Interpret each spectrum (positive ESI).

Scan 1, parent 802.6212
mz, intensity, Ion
135.1174, 0.05, C10H15+
195.1389, 0.05, C12H19O2+
215.1798, 0.06, C16H23+
221.1540, 0.04, C14H21O2+
321.2582, 0.04, C24H33+
339.2689, 0.12, C24H35O+
357.2795, 1.00, C24H37O2+
358.2828, 0.27, 
375.2901, 0.07, C24H39O3+
410.3275, 0.04, C24H44NO4+
Assignment: Composition C48H84NO8+; not identified further. Another ion of the same compound would help confirm this. Elutes at 296 s.

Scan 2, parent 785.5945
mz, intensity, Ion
81.0701, 0.07, C6H9+
135.1174, 0.09, C10H15+
149.1329, 0.07, C11H17+
161.1327, 0.07, C12H17+
175.1487, 0.07, C13H19+
195.1389, 0.07, C12H19O2+
215.1798, 0.10, C16H23+
339.2688, 0.13, C24H35O+
357.2794, 1.00, C24H37O2+
358.2827, 0.27, 
Assignment: Composition C48H81O8+; not identified further. Likely class: Steroids and steroid derivatives. Elutes at 296 s.
Chance of each structure for C24H40O4 [2M+H]+: Deoxycholic acid, CC(CCC(=O)O)C1CCC2C3CCC4CC(O)CCC4(C)C3CC(O)C12C, p=30%; ChenoDeoxyCholic acid, CC(CCC(=O)O)C1CCC2C3C(O)CC4CC(O)CCC4(C)C3CCC12C, p=13%; Hyodeoxycholic acid, CC(CCC(=O)O)C1CCC2C3CC(O)C4CC(O)CCC4(C)C3CCC12C, p=5%; CC(CCC(=O)O)C1CCC2C3CCC4CC(O)CCC4(C)C3C(O)CC12C, p=4%; 1beta,3alpha-Dihydroxy-5beta-cholan-24-oic Acid, CC(CCC(=O)O)C1CCC2C3CCC4CC(O)CC(O)C4(C)C3CCC12C, p=3%; none of these, p=45%

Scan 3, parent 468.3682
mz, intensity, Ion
104.1073, 0.21, 
145.1017, 0.16, C11H13+
147.1174, 0.13, C11H15+
159.1171, 0.16, C12H15+
161.1327, 0.12, C12H17+
184.0742, 0.27, C9H12O4+•
397.3109, 1.00, C27H41O2+ loss of H9NO3
398.3142, 0.34, 
415.3214, 0.93, C27H43O3+ loss of 2 H2O + NH3
416.3250, 0.29, 
Assignment: Composition C27H50NO5+; not identified further. Elutes at 297 s.

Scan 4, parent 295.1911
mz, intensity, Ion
57.0704, 0.14, C4H9+
67.0547, 0.15, C5H7+
69.0703, 0.16, C5H9+
81.0701, 0.21, C6H9+
83.0858, 0.16, C6H11+
95.0857, 0.19, C7H11+
109.1016, 0.16, C8H13+
137.0604, 1.00, C8H9O2+
251.1798, 0.14, 
277.1802, 0.35, C17H25O3+ loss of H2O
Assignment: Composition C17H27O4+; not identified further. Elutes at 299 s.

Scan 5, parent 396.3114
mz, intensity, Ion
60.0813, 0.16, C3H10N+
69.0703, 0.07, C5H9+
81.0702, 0.08, C6H9+
85.0287, 1.00, C4H5O2+
95.0857, 0.07, C7H11+
119.0860, 0.05, C9H11+
339.2690, 0.05, 
357.2794, 0.17, 
379.3148, 0.11, 
396.3116, 0.42, C23H42NO4+ precursor
Assignment: Composition C23H42NO4+; not identified further. Elutes at 301 s.

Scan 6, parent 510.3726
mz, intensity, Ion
81.0702, 0.08, C6H9+
95.0857, 0.11, C7H11+
104.1072, 0.09, C5H14NO+
109.1015, 0.12, C8H13+
135.1174, 0.09, C10H15+
142.0270, 1.00, C2H9NO4P+
147.1174, 0.12, C11H15+
161.1327, 0.10, C12H17+
184.0740, 0.06, C5H15NO4P+
369.3525, 0.16, C27H45+
Assignment: Composition C29H53NO4P+; not identified further. Elutes at 301 s.

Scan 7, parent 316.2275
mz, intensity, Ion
60.0449, 0.20, 
95.0857, 0.15, C7H11+
149.0965, 0.27, C10H13O+
159.1171, 0.17, C12H15+
211.1488, 0.33, C16H19+
253.1955, 1.00, C19H25+ loss of CH5NO2
254.1988, 0.21, 
271.2062, 0.30, C19H27O+ loss of CH3NO
299.2010, 0.66, C20H27O2+ loss of NH3
300.2042, 0.15, 
Assignment: Composition C20H30NO2+; not identified further. Elutes at 302 s.

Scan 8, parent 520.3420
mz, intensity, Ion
60.0813, 0.05, C3H10N+
86.0966, 0.19, C5H12N+
104.1072, 0.84, C5H14NO+
105.1106, 0.04, 
125.0003, 0.07, C2H6O4P+
184.0741, 1.00, C5H15NO4P+
185.0774, 0.05, 
502.3301, 0.04, 
520.3420, 0.07, C26H51NO7P+ precursor
Assignment: Level 3: LPC 18:2 | C26H50NO7P | [M+H]+. Elutes at 302 s.

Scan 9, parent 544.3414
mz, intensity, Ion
60.0813, 0.07, C3H10N+
86.0967, 0.26, C5H12N+
104.1073, 0.94, C5H14NO+
125.0003, 0.09, C2H6O4P+
126.0225, 0.06, 
165.0915, 0.07, C10H13O2+
184.0741, 1.00, C5H15NO4P+
185.0773, 0.06, 
187.1126, 0.20, C13H15O+
544.3416, 0.06, C28H51NO7P+ precursor
Assignment: lysophosphatidylcholine; LPC 20:4; C28H50NO7P; [M+H]+. The chain is known only by its carbons and double bonds. Elutes at 303 s.

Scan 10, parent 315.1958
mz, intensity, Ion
95.0857, 0.21, C7H11+
109.1016, 0.14, C8H13+
147.0809, 0.15, C10H11O+
187.1125, 1.00, C13H15O+
188.1159, 0.14, 
253.1955, 0.42, C19H25+ loss of CH2O3
269.1903, 0.28, C19H25O+ loss of CH2O2
271.2063, 0.14, C19H27O+ loss of CO2
299.2010, 0.27, 
315.1960, 0.69, C20H27O3+ precursor
Assignment: Composition C20H27O3+; not identified further. Likely class: Prenol lipids. Elutes at 303 s.

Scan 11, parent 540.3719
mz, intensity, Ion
104.1072, 0.18, C5H14NO+
120.0813, 0.58, C8H10N+ phenylalanine immonium
126.0225, 0.34, 
136.0764, 0.20, C8H10NO+
165.0551, 0.19, C9H9O3+
166.0867, 1.00, C9H12NO2+
182.0820, 0.38, C9H12NO3+
321.2580, 0.20, C24H33+
339.2686, 0.22, C24H35O+
504.3482, 0.35, C33H46NO3+ loss of 2 H2O
Assignment: Phenylalanine conjugated chenodeoxycholic acid, C33H49NO5, [M+H]+, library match (level 2). SMILES CC(CCC(=O)NC(Cc1ccccc1)C(=O)O)C1CCC2C3C(O)CC4CC(O)CCC4(C)C3CCC12C. Class: Lipids and lipid-like molecules / Steroids and steroid derivatives. Elutes at 304 s.

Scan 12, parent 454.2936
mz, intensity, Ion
57.0704, 0.12, C4H9+
62.0606, 0.23, C2H8NO+
71.0859, 0.10, C5H11+
85.1014, 0.07, C6H13+
95.0857, 0.09, C7H11+
155.0108, 0.10, C3H8O5P+
282.2797, 0.10, C18H36NO+
313.2743, 1.00, C19H37O3+
314.2776, 0.23, 
383.3314, 0.08, 
Assignment: [M+H]+ of LPE 16:0, C21H44NO7P (rule-based lipid annotation). The spectrum gives chain length, not branching or attachment site. Elutes at 305 s.

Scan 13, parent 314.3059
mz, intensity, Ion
56.0500, 0.08, C3H6N+
69.0703, 0.08, C5H9+
81.0701, 0.10, C6H9+
95.0857, 0.10, C7H11+
187.1125, 0.48, 
266.2846, 0.14, C18H36N+ loss of CH4O2
269.1904, 0.10, 
278.2848, 0.10, C19H36N+ loss of 2 H2O
296.2952, 1.00, C19H38NO+ loss of H2O
297.2986, 0.22, 
Assignment: C19H40NO2+; most likely C19H39NO2 as [M+H]+. No structure assigned. Elutes at 307 s.

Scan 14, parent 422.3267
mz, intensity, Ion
60.0813, 0.18, C3H10N+
67.0547, 0.12, C5H7+
69.0703, 0.08, C5H9+
81.0702, 0.19, C6H9+
85.0286, 1.00, C4H5O2+
95.0857, 0.19, C7H11+
107.0859, 0.07, C8H11+
109.1016, 0.09, C8H13+
183.0658, 0.08, C9H11O4+
422.3271, 0.47, C25H44NO4+ precursor
Assignment: Composition C25H44NO4+; not identified further. Likely class: Fatty Acyls. Elutes at 307 s.

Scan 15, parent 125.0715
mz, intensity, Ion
83.0607, 0.31, C4H7N2+ loss of C2H2O
84.0447, 0.47, C4H6NO+ loss of C2H3N
84.0559, 0.13, 
84.0810, 0.08, 
85.0763, 0.14, 
96.0446, 0.06, C5H6NO+ loss of CH3N
97.0762, 0.06, C5H9N2+ loss of CO
107.0607, 0.27, C6H7N2+ loss of H2O
108.0447, 0.05, C6H6NO+ loss of NH3
125.0715, 1.00, C6H9N2O+ precursor
Assignment: Composition C6H9N2O+; not identified further. Elutes at 308 s.

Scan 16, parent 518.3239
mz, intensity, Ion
86.0966, 0.15, C5H12N+
104.1072, 1.00, C5H14NO+
105.1106, 0.06, 
146.9823, 0.15, C2H5NaO4P+
184.0741, 0.03, 
313.2742, 0.06, C19H37O3+
459.2490, 0.29, C21H41NaO7P+ loss of C3H9N
460.2524, 0.07, 
518.3244, 0.08, C24H50NNaO7P+ precursor
Assignment: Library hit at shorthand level: LPC 16:0 | C24H50NO7P | [M+Na]+. The spectrum gives chain length, not branching or attachment site. Class: lysophosphatidylcholine. Elutes at 308 s.

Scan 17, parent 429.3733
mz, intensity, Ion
69.0703, 0.05, C5H9+
81.0701, 0.04, C6H9+
85.0286, 0.07, C4H5O2+
149.0965, 1.00, C10H13O+
150.0999, 0.12, 
165.0914, 0.09, C10H13O2+
175.1124, 0.14, C12H15O+
189.1281, 0.74, C13H17O+
190.1314, 0.11, 
203.1437, 0.12, C14H19O+
Assignment: Composition C29H49O2+; not identified further. Likely class: Prenol lipids. Elutes at 308 s.

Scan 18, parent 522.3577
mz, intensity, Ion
60.0813, 0.02, 
86.0966, 0.11, C5H12N+
104.1073, 0.11, C5H14NO+
125.0003, 0.05, C2H6O4P+
184.0741, 1.00, C5H15NO4P+
185.0775, 0.05, 
Assignment: Fragments are those of a lysophosphatidylcholine. Mass fits LPC 18:1, C26H52NO7P, as [M+H]+. Double-bond position and branching are not determined. Elutes at 308 s.

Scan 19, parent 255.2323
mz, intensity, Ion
57.0705, 0.98, C4H9+
69.0703, 0.97, C5H9+
71.0859, 0.74, C5H11+
81.0702, 0.69, C6H9+
83.0858, 1.00, C6H11+
95.0857, 0.67, C7H11+
97.1014, 0.84, C7H13+
135.1174, 0.76, C10H15+
149.1329, 0.62, 
219.2112, 0.69, C16H27+ loss of 2 H2O
Assignment: Composition C16H31O2+; not identified further. May be an in-source fragment. Elutes at 309 s.

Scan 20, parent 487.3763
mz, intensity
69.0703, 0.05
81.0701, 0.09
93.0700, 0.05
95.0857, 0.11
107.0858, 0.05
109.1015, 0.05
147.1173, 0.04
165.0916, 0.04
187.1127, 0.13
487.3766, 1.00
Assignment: Unassigned. Elutes at 309 s.

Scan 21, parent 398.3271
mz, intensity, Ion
60.0813, 0.13, C3H10N+
85.0286, 1.00, C4H5O2+
86.0319, 0.04, 
144.1024, 0.03, 
339.2534, 0.02, 
398.3272, 0.33, C23H44NO4+ precursor
Assignment: Composition C23H44NO4+; not identified further. Elutes at 310 s.

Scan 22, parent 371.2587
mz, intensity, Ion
60.0813, 0.10, 
81.0702, 0.10, C6H9+
85.0286, 1.00, C4H5O2+
95.0857, 0.10, C7H11+
121.1016, 0.10, C9H13+
135.1174, 0.10, C10H15+
235.1697, 0.36, C15H23O2+
353.2480, 0.11, C24H33O2+ loss of H2O
355.2637, 0.10, 
371.2588, 0.81, C24H35O3+ precursor
Assignment: Composition C24H35O3+; not identified further. Elutes at 310 s.

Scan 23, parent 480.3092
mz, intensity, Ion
60.0813, 0.07, C3H10N+
86.0966, 0.43, C5H12N+
104.1072, 1.00, C5H14NO+
105.1106, 0.05, 
125.0004, 0.27, C2H6O4P+
165.0914, 0.05, C10H13O2+
181.0266, 0.16, C5H10O5P+
184.0741, 0.32, C5H15NO4P+
240.0999, 0.10, C8H19NO5P+
339.2899, 0.13, C21H39O3+
Assignment: Composition C23H47NO7P+; not identified further. Elutes at 310 s.

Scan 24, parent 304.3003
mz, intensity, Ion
58.0657, 0.20, C3H8N+
60.0449, 0.03, 
91.0544, 0.55, C7H7+
92.0577, 0.05, 
95.0859, 0.02, 
180.1026, 0.06, 
181.1059, 0.02, 
212.2380, 0.28, C14H30N+ loss of C7H8
213.2415, 0.04, 
304.3004, 1.00, C21H38N+ precursor
Assignment: Benzododecinium, CCCCCCCCCCCC[N+](C)(C)Cc1ccccc1 or a close isomer (C21H38N, [M]+). Likely class: Benzene and substituted derivatives. Elutes at 311 s.
Chance of each structure for C21H38N [M]+: Benzododecinium, CCCCCCCCCCCC[N+](C)(C)Cc1ccccc1, p=93%; none of these, p=7%

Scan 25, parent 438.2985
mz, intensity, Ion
84.0810, 0.11, C5H10N+
95.0857, 0.06, C7H11+
155.0108, 0.23, C3H8O5P+
266.2847, 1.00, C18H36N+
267.2881, 0.21, 
284.2953, 0.46, C18H38NO+
285.2987, 0.10, 
364.2617, 0.06, C18H39NO4P+ loss of C3H6O2
420.2881, 0.20, C21H43NO5P+ loss of H2O
438.2986, 0.22, C21H45NO6P+ precursor
Assignment: Tentative: LPE O-16:1 (C21H44NO6P, [M+H]+). Double-bond position and branching are not determined. Compound class: ether lysophosphatidylethanolamine. Elutes at 311 s.

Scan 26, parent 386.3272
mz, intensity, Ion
60.0813, 0.11, C3H10N+
85.0286, 1.00, C4H5O2+
86.0320, 0.04, 
133.0654, 0.02, 
144.1024, 0.03, 
327.2535, 0.05, C19H35O4+ loss of C3H9N
386.3271, 0.35, C22H44NO4+ precursor
Assignment: [M+H]+ of CAR 15:0, C22H43NO4 (rule-based lipid annotation). Elutes at 311 s.

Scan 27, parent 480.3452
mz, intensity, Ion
60.0813, 0.08, C3H10N+
86.0966, 0.44, C5H12N+
104.1072, 1.00, C5H14NO+
105.1106, 0.05, 
125.0003, 0.27, C2H6O4P+
165.0914, 0.05, C10H13O2+
181.0265, 0.17, C5H10O5P+
184.0740, 0.31, C5H15NO4P+
240.0998, 0.11, C8H19NO5P+
480.3455, 0.38, C24H51NO6P+ precursor
Assignment: Composition C24H51NO6P+; not identified further. Likely class: Glycerophospholipids. Elutes at 312 s.

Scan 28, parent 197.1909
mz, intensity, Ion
55.0548, 0.12, C4H7+
67.0547, 0.18, C5H7+
69.0703, 0.20, C5H9+
81.0702, 0.58, C6H9+
83.0858, 0.32, C6H11+
95.0857, 0.91, C7H11+
97.1014, 0.44, C7H13+
109.1016, 1.00, C8H13+ loss of C5H12O
123.1173, 1.00, C9H15+ loss of C4H10O
179.1801, 0.19, C13H23+ loss of H2O
Assignment: Composition C13H25O+; not identified further. Elutes at 312 s.

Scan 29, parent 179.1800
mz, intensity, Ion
67.0547, 0.27, C5H7+
72.9375, 0.16, 
81.0702, 0.65, C6H9+ loss of C7H14
95.0858, 1.00, C7H11+ loss of C6H12
109.1016, 0.85, C8H13+ loss of C5H10
113.9641, 0.23, 
116.9724, 0.30, 
123.1173, 0.62, C9H15+ loss of C4H8
139.9886, 0.16, 
179.1800, 0.12, C13H23+ precursor
Assignment: Composition C13H23+; not identified further. Elutes at 312 s.

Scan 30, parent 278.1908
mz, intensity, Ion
67.0547, 0.20, C5H7+
81.0701, 0.29, C6H9+
91.0544, 0.40, C7H7+
95.0857, 0.26, C7H11+
105.0702, 0.36, C8H9+
117.0703, 0.30, C9H9+
121.1016, 0.13, C9H13+
191.0862, 0.14, C15H11+ loss of C5H13N
233.1328, 0.41, C18H17+ loss of C2H7N
278.1908, 1.00, C20H24N+ precursor
Assignment: Composition C20H24N+; not identified further. Likely class: Dibenzocycloheptenes. Elutes at 313 s.

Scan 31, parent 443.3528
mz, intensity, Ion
69.0703, 0.16, C5H9+
81.0701, 0.18, C6H9+
95.0857, 0.17, C7H11+
109.1015, 0.13, C8H13+
123.1173, 0.09, C9H15+
137.1332, 0.07, C10H17+
149.0965, 0.16, C10H13O+
165.0914, 1.00, C10H13O2+
166.0947, 0.11, 
205.1228, 0.10, C13H17O2+
Assignment: Composition C29H47O3+; not identified further. Likely class: Prenol lipids. Elutes at 313 s.

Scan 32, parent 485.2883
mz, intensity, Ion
57.0704, 0.17, 
71.0859, 0.15, 
81.0701, 0.07, 
85.1014, 0.10, 
95.0857, 0.12, 
109.1015, 0.08, C8H13+
155.0107, 0.14, C3H8O5P+
313.2742, 1.00, C19H37O3+
314.2776, 0.24, 
443.2541, 0.10, 
Assignment: [M+H]+ of C22H45O9P. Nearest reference: LPG 16:0; the fit is partial. Branching and the place of the chain on the backbone are not determined. Elutes at 313 s.

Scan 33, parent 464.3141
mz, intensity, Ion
81.0701, 0.13, C6H9+
84.0810, 0.11, C5H10N+
95.0857, 0.13, C7H11+
155.0107, 0.09, C3H8O5P+
292.3003, 1.00, C20H38N+
293.3037, 0.23, 
310.3109, 0.63, C20H40NO+
311.3142, 0.15, 
446.3036, 0.24, C23H45NO5P+ loss of H2O
464.3140, 0.29, C23H47NO6P+ precursor
Assignment: C23H47NO6P+; most likely C23H46NO6P as [M+H]+. No structure assigned. Elutes at 314 s.
Chance of each structure for C23H46NO6P [M+H]+: CCCCCC=CCC=CCCCCCCCCNCCOP(=O)(O)OCC(O)CO (in silico), p=13%; none of these, p=87%

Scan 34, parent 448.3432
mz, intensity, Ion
60.0813, 0.23, C3H10N+
67.0546, 0.14, C5H7+
81.0702, 0.20, C6H9+
85.0286, 1.00, C4H5O2+
93.0701, 0.15, C7H9+
95.0857, 0.20, C7H11+
119.0860, 0.15, C9H11+
149.0965, 0.28, C10H13O+
189.1281, 0.26, 
448.3428, 0.60, C27H46NO4+ precursor
Assignment: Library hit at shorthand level: CAR 20:4 | C27H45NO4 | [M+H]+. The chain is known only by its carbons and double bonds. Class: acylcarnitine. Elutes at 314 s.

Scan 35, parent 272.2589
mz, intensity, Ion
57.0704, 0.09, C4H9+
62.0605, 1.00, C2H8NO+
69.0703, 0.04, C5H9+
71.0859, 0.07, C5H11+
81.0702, 0.05, C6H9+
85.1014, 0.08, C6H13+
95.0857, 0.07, C7H11+
254.2482, 0.05, C16H32NO+ loss of H2O
255.2322, 0.11, C16H31O2+ loss of NH3
272.2587, 0.12, C16H34NO2+ precursor
Assignment: NAE 14:0, C16H33NO2, [M+H]+; N-acylethanolamine by its class-specific fragments. Elutes at 314 s.

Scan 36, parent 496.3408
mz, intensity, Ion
60.0813, 0.05, C3H10N+
86.0966, 0.18, C5H12N+
104.1072, 0.78, C5H14NO+
105.1106, 0.05, 
125.0003, 0.07, C2H6O4P+
184.0740, 1.00, C5H15NO4P+
185.0774, 0.05, 
187.1122, 0.02, 
478.3294, 0.04, 
496.3404, 0.08, C24H51NO7P+ precursor
Assignment: Fragments are those of a lysophosphatidylcholine. Mass fits LPC 16:0, C24H50NO7P, as [M+H]+. The spectrum gives chain length, not branching or attachment site. Elutes at 315 s.

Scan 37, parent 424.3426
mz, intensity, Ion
60.0813, 0.16, C3H10N+
69.0703, 0.09, C5H9+
81.0701, 0.04, C6H9+
83.0857, 0.05, C6H11+
85.0286, 1.00, C4H5O2+
86.0319, 0.04, 
95.0857, 0.05, C7H11+
97.1014, 0.04, 
165.0913, 0.06, C10H13O2+
424.3426, 0.38, C25H46NO4+ precursor
Assignment: Composition C25H46NO4+; not identified further. Likely class: Fatty Acyls. Elutes at 315 s.

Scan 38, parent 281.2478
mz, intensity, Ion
55.0548, 0.34, C4H7+
57.0704, 0.37, C4H9+
69.0703, 1.00, C5H9+
81.0701, 0.55, C6H9+
83.0858, 0.84, C6H11+
95.0857, 0.56, C7H11+
97.1014, 0.91, C7H13+
109.1015, 0.41, C8H13+
111.1171, 0.44, C8H15+
245.2267, 0.40, C18H29+ loss of 2 H2O
Assignment: Composition C18H33O2+; not identified further. Likely class: Fatty Acyls. Elutes at 315 s.

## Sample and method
Species: Mus musculus
MS platform: Q-Exactive
Run details: material: feces
Dataset: assorted dataset
